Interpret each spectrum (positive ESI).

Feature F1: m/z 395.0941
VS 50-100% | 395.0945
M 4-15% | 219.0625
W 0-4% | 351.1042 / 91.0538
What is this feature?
Ion formula C16H20NaO10+; adduct and structure open. Likely class: Organooxygen compounds. Estimated probability 0.95.
Peak assignments: 91.0538 C7H7+; 219.0625 C10H12NaO4+; 351.1042 C15H20NaO8+; 395.0945 C16H20NaO10+ precursor

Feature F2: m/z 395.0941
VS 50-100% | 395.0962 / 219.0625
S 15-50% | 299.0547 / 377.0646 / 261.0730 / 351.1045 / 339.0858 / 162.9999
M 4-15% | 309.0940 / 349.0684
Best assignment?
C16H20NaO10+; most likely C16H20O10 as [M+Na]+. No structure assigned. Estimated probability 0.95.
Peak assignments: 162.9999 C6H4NaO4+; 219.0625 C10H12NaO4+; 261.0730 C12H14NaO5+; 299.0547 C16H11O6+; 309.0940 C13H18NaO7+; 351.1045 C15H20NaO8+; 395.0962 C16H20NaO10+ precursor
Candidates for C16H20O10 [M+Na]+, with the chance of each: O=C(OCC(O)COC1OC(C(=O)O)C(O)C(O)C1O)c1ccccc1 (0.50); not listed (0.50)

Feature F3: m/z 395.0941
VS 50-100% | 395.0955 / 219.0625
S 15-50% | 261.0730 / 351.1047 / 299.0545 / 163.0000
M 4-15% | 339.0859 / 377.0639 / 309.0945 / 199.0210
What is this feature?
C16H20NaO10+; most likely C16H20O10 as [M+Na]+. No structure assigned. Estimated probability 0.95.
Peak assignments: 163.0000 C6H4NaO4+; 199.0210 C6H8NaO6+; 219.0625 C10H12NaO4+; 261.0730 C12H14NaO5+; 299.0545 C16H11O6+; 309.0945 C13H18NaO7+; 351.1047 C15H20NaO8+; 395.0955 C16H20NaO10+ precursor
Candidates for C16H20O10 [M+Na]+, with the chance of each: O=C(OCC(O)COC1OC(C(=O)O)C(O)C(O)C1O)c1ccccc1 (0.50); not listed (0.50)
